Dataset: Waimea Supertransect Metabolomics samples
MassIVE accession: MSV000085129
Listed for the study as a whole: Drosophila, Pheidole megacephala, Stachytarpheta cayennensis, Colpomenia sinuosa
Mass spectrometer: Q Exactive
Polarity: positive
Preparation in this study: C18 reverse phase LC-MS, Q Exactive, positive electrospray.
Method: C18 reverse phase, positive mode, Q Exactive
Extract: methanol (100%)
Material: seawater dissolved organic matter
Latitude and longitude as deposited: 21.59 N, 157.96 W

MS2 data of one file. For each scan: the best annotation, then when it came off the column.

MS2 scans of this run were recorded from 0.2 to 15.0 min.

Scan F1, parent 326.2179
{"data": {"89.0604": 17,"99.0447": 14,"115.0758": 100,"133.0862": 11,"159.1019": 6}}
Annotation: Ion C14H32NO7+, likely [M+NH4]+ of C14H28O7; structure open. (p = 0.98). tR 3.2 min.
Annotated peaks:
- 89.0604 = C4H9O2+
- 99.0447 = C5H7O2+
- 115.0758 = C6H11O2+
- 133.0862 = C6H13O3+
- 159.1019 = C8H15O3+
Structure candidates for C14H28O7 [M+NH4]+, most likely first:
- CC(=O)CCOCCOCCOCCOCCOCCO, p=0.41
- C=COCCOCCOCCOCCOCCOCCO, p=0.26
- CCCC(=O)OCCOCCOCCOCCOCCO, p=0.03
- not listed, p=0.30

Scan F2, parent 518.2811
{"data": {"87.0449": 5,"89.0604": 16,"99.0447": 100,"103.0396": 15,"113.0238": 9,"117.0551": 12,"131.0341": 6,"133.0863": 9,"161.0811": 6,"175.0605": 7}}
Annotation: Ion C21H44NO13+, likely [M+NH4]+ of C21H40O13; structure open. Likely class: Carboxylic acids and derivatives. (p = 0.92). tR 3.2 min.
Annotated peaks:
- 87.0449 = C4H7O2+
- 89.0604 = C4H9O2+
- 99.0447 = C5H7O2+
- 103.0396 = C4H7O3+
- 113.0238 = C5H5O3+
- 117.0551 = C5H9O3+
- 131.0341 = C5H7O4+
- 133.0863 = C6H13O3+
- 161.0811 = C7H13O4+
- 175.0605 = C7H11O5+

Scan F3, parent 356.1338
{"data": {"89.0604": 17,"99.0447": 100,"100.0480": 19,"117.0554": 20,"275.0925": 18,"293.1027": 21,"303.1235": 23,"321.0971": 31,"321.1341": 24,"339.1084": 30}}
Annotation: Ion formula C16H22NO8+; adduct and structure open. (p = 0.90). tR 2.9 min.
Annotated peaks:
- 89.0604 = C4H9O2+
- 99.0447 = C5H7O2+
- 117.0554 = C5H9O3+
- 275.0925 = C15H15O5+
- 293.1027 = C15H17O6+
- 321.0971 = C16H17O7+
- 339.1084 = C16H19O8+

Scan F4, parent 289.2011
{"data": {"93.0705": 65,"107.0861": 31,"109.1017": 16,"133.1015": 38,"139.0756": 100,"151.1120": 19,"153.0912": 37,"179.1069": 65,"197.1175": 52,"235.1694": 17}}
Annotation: Ion formula C15H29O5+; adduct and structure open. (p = 0.94). tR 3.4 min.
Annotated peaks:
- 93.0705 = C7H9+
- 107.0861 = C8H11+
- 109.1017 = C8H13+
- 133.1015 = C10H13+
- 139.0756 = C8H11O2+
- 151.1120 = C10H15O+
- 153.0912 = C9H13O2+
- 235.1694 = C15H23O2+

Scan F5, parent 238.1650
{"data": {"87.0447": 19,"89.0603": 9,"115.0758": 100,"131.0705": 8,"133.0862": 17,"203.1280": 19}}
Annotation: Ion formula C10H24NO5+; adduct and structure open. Likely class: Organooxygen compounds. (p = 1.00). tR 2.8 min.
Annotated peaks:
- 87.0447 = C4H7O2+
- 89.0603 = C4H9O2+
- 115.0758 = C6H11O2+
- 133.0862 = C6H13O3+
- 203.1280 = C10H19O4+

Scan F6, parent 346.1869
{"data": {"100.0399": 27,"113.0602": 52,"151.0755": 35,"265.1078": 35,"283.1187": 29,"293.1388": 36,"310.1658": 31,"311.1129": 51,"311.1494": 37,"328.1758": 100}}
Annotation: Ion formula C16H28NO7+; adduct and structure open. (p = 0.99). tR 3.4 min.
Annotated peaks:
- 100.0399 = C4H6NO2+
- 113.0602 = C6H9O2+
- 151.0755 = C9H11O2+
- 265.1078 = C14H17O5+
- 283.1187 = C14H19O6+
- 293.1388 = C16H21O5+
- 310.1658 = C16H24NO5+
- 311.1494 = C16H23O6+
- 328.1758 = C16H26NO6+

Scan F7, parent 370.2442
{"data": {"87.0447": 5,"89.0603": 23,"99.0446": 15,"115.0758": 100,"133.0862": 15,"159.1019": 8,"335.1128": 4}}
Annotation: Ion C16H36NO8+, likely [M+NH4]+ of C16H32O8; structure open. (p = 0.98). tR 3.3 min.
Annotated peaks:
- 87.0447 = C4H7O2+
- 89.0603 = C4H9O2+
- 99.0446 = C5H7O2+
- 115.0758 = C6H11O2+
- 133.0862 = C6H13O3+
- 159.1019 = C8H15O3+

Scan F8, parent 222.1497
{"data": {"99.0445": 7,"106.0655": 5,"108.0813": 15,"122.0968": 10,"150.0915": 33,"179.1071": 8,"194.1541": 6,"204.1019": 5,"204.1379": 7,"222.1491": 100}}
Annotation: Ion formula C13H20NO2+; adduct and structure open. (p = 1.00). tR 2.8 min.
Annotated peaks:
- 99.0445 = C5H7O2+
- 106.0655 = C7H8N+
- 108.0813 = C7H10N+
- 122.0968 = C8H12N+
- 150.0915 = C9H12NO+
- 179.1071 = C11H15O2+
- 194.1541 = C12H20NO+
- 222.1491 = C13H20NO2+ (precursor)

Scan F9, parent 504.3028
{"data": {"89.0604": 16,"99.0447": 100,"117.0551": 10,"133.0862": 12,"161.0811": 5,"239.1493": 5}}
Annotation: Ion C21H46NO12+, likely [M+NH4]+ of C21H42O12; structure open. Likely class: Carboxylic acids and derivatives. (p = 0.94). tR 3.2 min.
Annotated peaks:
- 89.0604 = C4H9O2+
- 99.0447 = C5H7O2+
- 117.0551 = C5H9O3+
- 133.0862 = C6H13O3+
- 161.0811 = C7H13O4+
- 239.1493 = C10H23O6+
Structure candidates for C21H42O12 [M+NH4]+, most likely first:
- O=C(O)CCOCCOCCOCCOCCOCCOCCOCCOCCOCCO, p=0.26
- O=C(CCOCCOCCOCCOCCOCCOCCOCCOCCO)OCCO (in silico), p=0.07
- not listed, p=0.67

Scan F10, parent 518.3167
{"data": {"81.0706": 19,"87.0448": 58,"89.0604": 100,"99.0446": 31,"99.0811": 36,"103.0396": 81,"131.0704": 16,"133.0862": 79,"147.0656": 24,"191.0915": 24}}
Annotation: Ion C22H48NO12+, likely [M+NH4]+ of C22H44O12; structure open. (p = 0.97). tR 3.5 min.
Annotated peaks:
- 81.0706 = C6H9+
- 87.0448 = C4H7O2+
- 89.0604 = C4H9O2+
- 99.0446 = C5H7O2+
- 99.0811 = C6H11O+
- 103.0396 = C4H7O3+
- 131.0704 = C6H11O3+
- 133.0862 = C6H13O3+
- 147.0656 = C6H11O4+
- 191.0915 = C8H15O5+

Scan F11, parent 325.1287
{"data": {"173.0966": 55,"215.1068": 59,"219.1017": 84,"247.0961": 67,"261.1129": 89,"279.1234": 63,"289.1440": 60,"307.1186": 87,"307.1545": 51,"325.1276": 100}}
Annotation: Ion formula C16H21O7+; adduct and structure open. (p = 1.00). tR 3.4 min.
Annotated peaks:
- 173.0966 = C12H13O+
- 215.1068 = C14H15O2+
- 219.1017 = C13H15O3+
- 261.1129 = C15H17O4+
- 279.1234 = C15H19O5+
- 307.1186 = C16H19O6+
- 325.1276 = C16H21O7+ (precursor)

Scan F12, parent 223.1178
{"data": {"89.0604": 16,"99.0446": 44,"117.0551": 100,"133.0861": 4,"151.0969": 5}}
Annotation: Ion C9H19O6+, likely [M+H]+ of C9H18O6; structure open. (p = 0.99). tR 1.8 min.
Annotated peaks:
- 89.0604 = C4H9O2+
- 99.0446 = C5H7O2+
- 117.0551 = C5H9O3+
- 133.0861 = C6H13O3+
- 151.0969 = C6H15O4+
Structure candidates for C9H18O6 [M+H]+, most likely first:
- 2-[2-(2-hydroxyethoxy)ethoxy]ethyl 2-hydroxypropanoate, CC(O)C(=O)OCCOCCOCCO, p=0.21
- O=C(CCO)OCCOCCOCCO (in silico), p=0.12
- not listed, p=0.67

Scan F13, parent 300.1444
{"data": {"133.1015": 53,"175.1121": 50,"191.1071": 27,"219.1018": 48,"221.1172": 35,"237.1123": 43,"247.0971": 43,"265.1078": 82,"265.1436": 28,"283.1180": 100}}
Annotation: Ion C14H22NO6+, likely [M+NH4]+ of C14H18O6; structure open. (p = 0.97). tR 3.2 min.
Annotated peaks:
- 133.1015 = C10H13+
- 175.1121 = C12H15O+
- 191.1071 = C12H15O2+
- 219.1018 = C13H15O3+
- 221.1172 = C13H17O3+
- 237.1123 = C13H17O4+
- 247.0971 = C14H15O4+
- 265.1078 = C14H17O5+
- 283.1180 = C14H19O6+

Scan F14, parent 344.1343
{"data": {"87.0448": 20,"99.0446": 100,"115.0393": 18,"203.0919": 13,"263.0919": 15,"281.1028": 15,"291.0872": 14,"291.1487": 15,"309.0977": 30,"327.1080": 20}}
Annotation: Ion C15H22NO8+, likely [M+NH4]+ of C15H18O8; structure open. (p = 0.95). tR 2.7 min.
Annotated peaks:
- 87.0448 = C4H7O2+
- 99.0446 = C5H7O2+
- 115.0393 = C5H7O3+
- 203.0919 = C9H15O5+
- 263.0919 = C14H15O5+
- 281.1028 = C14H17O6+
- 291.0872 = C15H15O6+
- 309.0977 = C15H17O7+
- 327.1080 = C15H19O8+

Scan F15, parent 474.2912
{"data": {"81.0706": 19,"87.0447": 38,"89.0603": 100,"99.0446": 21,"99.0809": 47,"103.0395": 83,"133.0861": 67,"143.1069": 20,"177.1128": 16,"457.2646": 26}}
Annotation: Ion C20H44NO11+, likely [M+NH4]+ of C20H40O11; structure open. (p = 0.97). tR 3.5 min.
Annotated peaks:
- 81.0706 = C6H9+
- 87.0447 = C4H7O2+
- 89.0603 = C4H9O2+
- 99.0446 = C5H7O2+
- 99.0809 = C6H11O+
- 103.0395 = C4H7O3+
- 133.0861 = C6H13O3+
- 143.1069 = C8H15O2+
- 177.1128 = C8H17O4+
- 457.2646 = C20H41O11+

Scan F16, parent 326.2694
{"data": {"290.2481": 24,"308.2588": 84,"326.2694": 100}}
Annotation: Ion formula C19H36NO3+; adduct and structure open. (p = 0.98). tR 3.0 min.
Annotated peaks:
- 290.2481 = C19H32NO+
- 308.2588 = C19H34NO2+
- 326.2694 = C19H36NO3+ (precursor)

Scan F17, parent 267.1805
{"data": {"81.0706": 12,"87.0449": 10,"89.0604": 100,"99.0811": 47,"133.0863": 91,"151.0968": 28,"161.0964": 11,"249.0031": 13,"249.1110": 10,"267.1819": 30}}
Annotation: Ion C12H27O6+, likely [M+H]+ of C12H26O6; structure open. (p = 0.94). tR 3.0 min.
Annotated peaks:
- 81.0706 = C6H9+
- 87.0449 = C4H7O2+
- 89.0604 = C4H9O2+
- 99.0811 = C6H11O+
- 133.0863 = C6H13O3+
- 151.0968 = C6H15O4+
- 267.1819 = C12H27O6+ (precursor)

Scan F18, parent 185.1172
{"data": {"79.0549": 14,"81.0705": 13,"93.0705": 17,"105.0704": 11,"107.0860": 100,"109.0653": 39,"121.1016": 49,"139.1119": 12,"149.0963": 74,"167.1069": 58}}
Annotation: Level 3: related to the [M+H]+ ion of Loliolide, CC1(C)CC(O)CC2(C)OC(=O)C=C12, with -C (-12.0000 Da). Formula C10H16O3, [M+H]+. The scaffold is a hypothesis. tR 3.5 min.
Annotated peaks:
- 79.0549 = C6H7+
- 81.0705 = C6H9+
- 93.0705 = C7H9+
- 105.0704 = C8H9+
- 107.0860 = C8H11+
- 109.0653 = C7H9O+
- 121.1016 = C9H13+
- 139.1119 = C9H15O+
- 149.0963 = C10H13O+
- 167.1069 = C10H15O2+

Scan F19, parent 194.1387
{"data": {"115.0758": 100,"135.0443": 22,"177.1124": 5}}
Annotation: Ion C8H20NO4+, likely [M+NH4]+ of C8H16O4; structure open. (p = 1.00). tR 2.3 min.
Annotated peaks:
- 115.0758 = C6H11O2+
- 177.1124 = C8H17O4+
Structure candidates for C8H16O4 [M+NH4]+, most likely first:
- 2-(2-hydroxyethoxy)ethyl 2-methylpropanoate, CC(C)C(=O)OCCOCCO, p=0.13
- 2-(2-hydroxyethoxy)ethyl butanoate, CCCC(=O)OCCOCCO, p=0.09
- 2-[2-(1,3-dioxolan-2-yl)propoxy]ethanol, CC(COCCO)C1OCCO1, p=0.04
- not listed, p=0.74

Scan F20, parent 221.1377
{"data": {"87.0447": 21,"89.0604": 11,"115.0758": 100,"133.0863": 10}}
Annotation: Ion C10H21O5+, likely [M+H]+ of C10H20O5; structure open. (p = 0.92). tR 2.8 min.
Annotated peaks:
- 87.0447 = C4H7O2+
- 89.0604 = C4H9O2+
- 115.0758 = C6H11O2+
- 133.0863 = C6H13O3+
Structure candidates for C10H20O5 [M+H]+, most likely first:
- 4-[2-[2-(2-hydroxyethoxy)ethoxy]ethoxy]butan-2-one, CC(=O)CCOCCOCCOCCO, p=0.46
- 2-[2-[2-(2-ethenoxyethoxy)ethoxy]ethoxy]ethanol, C=COCCOCCOCCOCCO, p=0.09
- not listed, p=0.45

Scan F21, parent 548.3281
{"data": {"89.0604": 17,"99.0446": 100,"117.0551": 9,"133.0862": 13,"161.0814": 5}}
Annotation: Ion C23H50NO13+, likely [M+NH4]+ of C23H46O13; structure open. (p = 0.96). tR 3.3 min.
Annotated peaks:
- 89.0604 = C4H9O2+
- 99.0446 = C5H7O2+
- 117.0551 = C5H9O3+
- 133.0862 = C6H13O3+
- 161.0814 = C7H13O4+
Structure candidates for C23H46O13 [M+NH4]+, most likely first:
- O=C(O)CCOCCOCCOCCOCCOCCOCCOCCOCCOCCOCCO, p=0.13
- O=C(CCOCCOCCOCCOCCOCCOCCOCCOCCOCCO)OCCO (in silico), p=0.08
- not listed, p=0.79

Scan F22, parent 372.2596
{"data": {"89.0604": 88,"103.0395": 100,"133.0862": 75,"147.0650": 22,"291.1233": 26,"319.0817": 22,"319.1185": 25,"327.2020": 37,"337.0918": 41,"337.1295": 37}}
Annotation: Ion C16H38NO8+, likely [M+NH4]+ of C16H34O8; structure open. Likely class: Organooxygen compounds. (p = 0.90). tR 2.8 min.
Annotated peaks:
- 89.0604 = C4H9O2+
- 103.0395 = C4H7O3+
- 133.0862 = C6H13O3+
- 147.0650 = C6H11O4+
- 327.2020 = C14H31O8+

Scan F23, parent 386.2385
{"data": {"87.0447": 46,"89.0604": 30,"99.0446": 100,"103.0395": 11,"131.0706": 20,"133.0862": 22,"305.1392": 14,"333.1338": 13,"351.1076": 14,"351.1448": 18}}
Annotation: Ion C16H36NO9+, likely [M+NH4]+ of C16H32O9; structure open. (p = 0.93). tR 3.3 min.
Annotated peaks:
- 87.0447 = C4H7O2+
- 89.0604 = C4H9O2+
- 99.0446 = C5H7O2+
- 103.0395 = C4H7O3+
- 131.0706 = C6H11O3+
- 133.0862 = C6H13O3+
Structure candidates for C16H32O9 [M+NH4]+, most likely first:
- COC(=O)CCOCCOCCOCCOCCOCCOCCO, p=0.27
- not listed, p=0.73

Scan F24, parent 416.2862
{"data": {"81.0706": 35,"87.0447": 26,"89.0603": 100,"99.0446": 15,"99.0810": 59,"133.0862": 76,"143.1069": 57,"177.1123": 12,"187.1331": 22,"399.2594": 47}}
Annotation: Ion C18H42NO9+, likely [M+NH4]+ of C18H38O9; structure open. (p = 1.00). tR 3.3 min.
Annotated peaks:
- 81.0706 = C6H9+
- 87.0447 = C4H7O2+
- 89.0603 = C4H9O2+
- 99.0446 = C5H7O2+
- 99.0810 = C6H11O+
- 133.0862 = C6H13O3+
- 143.1069 = C8H15O2+
- 177.1123 = C8H17O4+
- 187.1331 = C10H19O3+
- 399.2594 = C18H39O9+

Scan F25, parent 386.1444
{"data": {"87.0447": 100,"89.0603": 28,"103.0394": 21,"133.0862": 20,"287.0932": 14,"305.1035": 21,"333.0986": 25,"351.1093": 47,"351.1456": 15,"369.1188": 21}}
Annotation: Ion C17H24NO9+, likely [M+NH4]+ of C17H20O9; structure open. (p = 0.92). tR 2.8 min.
Annotated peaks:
- 87.0447 = C4H7O2+
- 89.0603 = C4H9O2+
- 103.0394 = C4H7O3+
- 133.0862 = C6H13O3+
- 287.0932 = C16H15O5+
- 305.1035 = C16H17O6+
- 333.0986 = C17H17O7+
- 351.1093 = C17H19O8+
- 369.1188 = C17H21O9+

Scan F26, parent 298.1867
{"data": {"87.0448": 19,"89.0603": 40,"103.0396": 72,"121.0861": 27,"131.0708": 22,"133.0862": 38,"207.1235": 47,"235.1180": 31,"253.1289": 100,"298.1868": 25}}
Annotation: Ion formula C12H28NO7+; adduct and structure open. (p = 1.00). tR 2.4 min.
Annotated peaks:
- 87.0448 = C4H7O2+
- 89.0603 = C4H9O2+
- 103.0396 = C4H7O3+
- 121.0861 = C5H13O3+
- 131.0708 = C6H11O3+
- 133.0862 = C6H13O3+
- 207.1235 = C9H19O5+
- 235.1180 = C10H19O6+
- 253.1289 = C10H21O7+
- 298.1868 = C12H28NO7+ (precursor)

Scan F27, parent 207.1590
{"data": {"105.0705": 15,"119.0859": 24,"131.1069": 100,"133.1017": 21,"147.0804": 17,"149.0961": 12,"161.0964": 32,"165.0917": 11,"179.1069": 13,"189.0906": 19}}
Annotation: Ion C10H23O4+, likely [M+H]+ of C10H22O4; structure open. Likely class: Organooxygen compounds. (p = 0.98). tR 3.4 min.
Annotated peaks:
- 105.0705 = C8H9+
- 119.0859 = C9H11+
- 131.1069 = C7H15O2+

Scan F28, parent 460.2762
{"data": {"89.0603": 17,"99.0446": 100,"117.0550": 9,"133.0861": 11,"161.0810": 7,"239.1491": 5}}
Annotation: Ion C19H42NO11+, likely [M+NH4]+ of C19H38O11; structure open. (p = 0.96). tR 3.1 min.
Annotated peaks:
- 89.0603 = C4H9O2+
- 99.0446 = C5H7O2+
- 117.0550 = C5H9O3+
- 133.0861 = C6H13O3+
- 161.0810 = C7H13O4+
- 239.1491 = C10H23O6+
Structure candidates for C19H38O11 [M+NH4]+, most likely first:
- O=C(O)CCOCCOCCOCCOCCOCCOCCOCCOCCO, p=0.20
- O=C(CCOCCOCCOCCOCCO)OCCOCCOCCOCCO (in silico), p=0.15
- not listed, p=0.65

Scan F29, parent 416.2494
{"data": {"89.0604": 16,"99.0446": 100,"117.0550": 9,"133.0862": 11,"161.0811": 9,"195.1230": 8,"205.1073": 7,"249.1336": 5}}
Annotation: Ion C17H38NO10+, likely [M+NH4]+ of C17H34O10; structure open. Likely class: Carboxylic acids and derivatives. (p = 0.91). tR 3.0 min.
Annotated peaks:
- 89.0604 = C4H9O2+
- 99.0446 = C5H7O2+
- 117.0550 = C5H9O3+
- 133.0862 = C6H13O3+
- 161.0811 = C7H13O4+
- 195.1230 = C8H19O5+
- 205.1073 = C9H17O5+
Structure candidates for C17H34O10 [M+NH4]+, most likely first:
- O=C(O)CCOCCOCCOCCOCCOCCOCCOCCO, p=0.26
- O=C(CCOCCOCCOCCOCCOCCOCCO)OCCO (in silico), p=0.05
- O=C(CCOCCOCCOCCOCCO)OCCOCCOCCO (in silico), p=0.03
- not listed, p=0.66

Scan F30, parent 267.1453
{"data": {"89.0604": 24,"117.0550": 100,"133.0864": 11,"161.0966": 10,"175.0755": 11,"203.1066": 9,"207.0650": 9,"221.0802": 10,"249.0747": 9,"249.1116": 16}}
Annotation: Ion C11H23O7+, likely [M+H]+ of C11H22O7; structure open. Likely class: Carboxylic acids and derivatives. (p = 0.97). tR 2.9 min.
Annotated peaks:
- 89.0604 = C4H9O2+
- 117.0550 = C5H9O3+
- 133.0864 = C6H13O3+
Structure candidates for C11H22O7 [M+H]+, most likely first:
- COC(=O)COCCOCCOCCOCCO, p=0.06
- CC(O)C(=O)OCCOCCOCCOCCO (in silico), p=0.04
- not listed, p=0.90

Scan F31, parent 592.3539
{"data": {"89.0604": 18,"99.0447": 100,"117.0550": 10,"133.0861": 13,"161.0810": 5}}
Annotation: Ion C25H54NO14+, likely [M+NH4]+ of C25H50O14; structure open. Likely class: Carboxylic acids and derivatives. (p = 0.98). tR 3.3 min.
Annotated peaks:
- 89.0604 = C4H9O2+
- 99.0447 = C5H7O2+
- 117.0550 = C5H9O3+
- 133.0861 = C6H13O3+
- 161.0810 = C7H13O4+
Structure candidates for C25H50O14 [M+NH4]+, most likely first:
- O=C(O)CCOCCOCCOCCOCCOCCOCCOCCOCCOCCOCCOCCO, p=0.09
- COC(=O)COCCOCCOCCOCCOCCOCCOCCOCCOCCOCCOCCO, p=0.04
- O=C(CCOCCOCCOCCOCCOCCOCCO)OCCOCCOCCOCCOCCO (in silico), p=0.03
- not listed, p=0.84

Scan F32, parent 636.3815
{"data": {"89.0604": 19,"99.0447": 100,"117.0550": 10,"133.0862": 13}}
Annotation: Ion C27H58NO15+, likely [M+NH4]+ of C27H54O15; structure open. Likely class: Carboxylic acids and derivatives. (p = 0.99). tR 3.4 min.
Annotated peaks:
- 89.0604 = C4H9O2+
- 99.0447 = C5H7O2+
- 117.0550 = C5H9O3+
- 133.0862 = C6H13O3+
Structure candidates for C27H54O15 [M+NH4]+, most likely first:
- O=C(O)CCOCCOCCOCCOCCOCCOCCOCCOCCOCCOCCOCCOCCO, p=0.30
- O=C(CCOCCOCCOCCOCCOCCOCCO)OCCOCCOCCOCCOCCOCCO (in silico), p=0.04
- O=C(CCOCCOCCOCCOCCOCCOCCOCCOCCOCCOCCOCCO)OCCO (in silico), p=0.03
- not listed, p=0.63
